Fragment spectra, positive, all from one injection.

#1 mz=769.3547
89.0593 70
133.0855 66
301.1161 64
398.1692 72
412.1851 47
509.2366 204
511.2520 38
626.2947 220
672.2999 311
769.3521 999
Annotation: Likely formula C39H50N6O9 ([M+Na]+, ion C39H50N6NaO9+). Likely class: Polypeptides. Estimated probability 0.95. tR 6.1 min.

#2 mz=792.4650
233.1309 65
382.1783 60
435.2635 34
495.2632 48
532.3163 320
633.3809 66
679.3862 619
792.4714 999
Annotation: No confident match or formula. tR 6.1 min.

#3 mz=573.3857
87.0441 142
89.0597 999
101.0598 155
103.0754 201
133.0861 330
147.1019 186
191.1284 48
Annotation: The ion is C27H57O12+. Estimated probability 0.95. tR 6.1 min.

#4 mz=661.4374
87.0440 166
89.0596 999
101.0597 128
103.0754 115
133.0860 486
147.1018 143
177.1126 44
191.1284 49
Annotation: The ion is C31H65O14+. This ion alone may not settle the call. Estimated probability 0.92. tR 6.3 min.

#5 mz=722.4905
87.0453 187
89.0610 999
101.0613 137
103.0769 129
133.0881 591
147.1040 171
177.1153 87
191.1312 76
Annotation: No confident match or formula. tR 6.3 min.

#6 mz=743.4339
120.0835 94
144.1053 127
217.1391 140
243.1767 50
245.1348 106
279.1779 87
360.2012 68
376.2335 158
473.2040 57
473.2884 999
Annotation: Not annotated. tR 6.3 min.

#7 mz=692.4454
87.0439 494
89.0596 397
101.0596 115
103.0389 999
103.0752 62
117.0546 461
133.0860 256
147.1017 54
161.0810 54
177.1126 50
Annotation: Likely formula C31H62O15 ([M+NH4]+, ion C31H66NO15+). Likely class: Carboxylic acids and derivatives. Estimated probability 0.99. tR 6.4 min.
Possible structures for C31H62O15 [M+NH4]+ (probability): COCCOCCOCCOCCOCCOCCOCCOCCOCCOCCOCCOCCOCC(=O)OC(C)(C)C: 0.18 | COC(=O)CCOCCOCCOCCOCCOCCOCCOCCOCCOCCOCCOCCOCCOC(C)C: 0.17 | CC(C)(C)OC(=O)CCOCCOCCOCCOCCOCCOCCOCCOCCOCCOCCOCCOCCO: 0.12 | other: 0.53

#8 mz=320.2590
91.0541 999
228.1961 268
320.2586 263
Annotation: Likely formula C20H34NO2 ([M]+, ion C20H34NO2+). Likely class: Benzene and substituted derivatives. Estimated probability 0.94. tR 6.4 min.
Possible structures for C20H34NO2 [M]+ (probability): C[N+](C)(CCCCCCCCCCC(=O)O)Cc1ccccc1 (in silico): 0.17 | other: 0.83

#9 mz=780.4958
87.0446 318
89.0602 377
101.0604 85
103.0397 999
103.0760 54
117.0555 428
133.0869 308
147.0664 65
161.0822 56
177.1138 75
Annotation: Likely formula C35H70O17 ([M+NH4]+, ion C35H74NO17+). Estimated probability 0.96. tR 6.5 min.
Possible structures for C35H70O17 [M+NH4]+ (probability): COCCOCCOCCOCCOCCOCCOCCOCCOCCOCCOCCOCCOCCOCCOCC(=O)OC(C)(C)C: 0.34 | CC(C)(C)OC(=O)CCOCCOCCOCCOCCOCCOCCOCCOCCOCCOCCOCCOCCOCCOCCO: 0.04 | other: 0.62

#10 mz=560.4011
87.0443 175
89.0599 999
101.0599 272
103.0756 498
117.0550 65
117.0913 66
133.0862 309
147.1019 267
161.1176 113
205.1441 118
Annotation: Likely formula C26H54O11 ([M+NH4]+, ion C26H58NO11+). Estimated probability 0.96. tR 6.5 min.

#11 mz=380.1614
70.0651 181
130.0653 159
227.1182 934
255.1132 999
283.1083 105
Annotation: The ion is C21H22N3O4+. Estimated probability 0.97. tR 6.5 min.

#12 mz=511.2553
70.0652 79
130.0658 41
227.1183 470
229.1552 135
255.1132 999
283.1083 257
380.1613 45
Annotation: Likely formula C27H34N4O6 ([M+H]+, ion C27H35N4O6+). Estimated probability 0.95. tR 6.5 min.

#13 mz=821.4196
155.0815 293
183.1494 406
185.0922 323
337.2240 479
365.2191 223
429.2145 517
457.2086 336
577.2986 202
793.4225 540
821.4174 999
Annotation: Likely formula C41H56N8O10 ([M+H]+, ion C41H57N8O10+). Estimated probability 0.97. tR 6.6 min.

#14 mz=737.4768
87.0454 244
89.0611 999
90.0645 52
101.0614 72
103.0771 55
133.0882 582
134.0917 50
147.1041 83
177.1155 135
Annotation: No confident match or formula. tR 6.8 min.

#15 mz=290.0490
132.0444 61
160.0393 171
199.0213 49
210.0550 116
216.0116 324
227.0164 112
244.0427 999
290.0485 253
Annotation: Likely formula C14H11NO4S ([M+H]+, ion C14H12NO4S+). Estimated probability 0.86. tR 7.1 min.

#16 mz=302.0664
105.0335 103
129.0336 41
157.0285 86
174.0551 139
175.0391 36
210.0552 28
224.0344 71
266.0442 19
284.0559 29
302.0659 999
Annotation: Likely formula C15H11NO6 ([M+H]+, ion C15H12NO6+). Estimated probability 0.92. tR 7.3 min.

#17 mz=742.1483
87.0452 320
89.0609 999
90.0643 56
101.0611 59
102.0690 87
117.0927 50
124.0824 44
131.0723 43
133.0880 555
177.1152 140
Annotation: Unknown. tR 7.6 min.

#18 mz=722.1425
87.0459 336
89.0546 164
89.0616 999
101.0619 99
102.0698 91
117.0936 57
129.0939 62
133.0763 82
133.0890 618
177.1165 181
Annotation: No confident match or formula. tR 8.0 min.

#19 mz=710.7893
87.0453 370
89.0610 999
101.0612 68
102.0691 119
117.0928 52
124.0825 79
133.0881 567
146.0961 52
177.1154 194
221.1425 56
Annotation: No annotation. tR 8.1 min.

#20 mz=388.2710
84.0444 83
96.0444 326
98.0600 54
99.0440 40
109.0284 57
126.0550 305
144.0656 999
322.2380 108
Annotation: The ion is C20H38NO6+. Estimated probability 0.96. tR 8.1 min.

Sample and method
Source: Escherichia coli
MS platform: Orbitrap ID-X
Study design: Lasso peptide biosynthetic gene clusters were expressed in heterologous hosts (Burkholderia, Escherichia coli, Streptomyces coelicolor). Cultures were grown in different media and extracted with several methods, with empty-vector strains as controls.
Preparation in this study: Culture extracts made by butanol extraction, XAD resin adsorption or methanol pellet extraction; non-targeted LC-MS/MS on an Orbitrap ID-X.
Run details: medium: M20; method: Orbitrap ID-X LC-MS/MS; extract: XAD resin
Dataset: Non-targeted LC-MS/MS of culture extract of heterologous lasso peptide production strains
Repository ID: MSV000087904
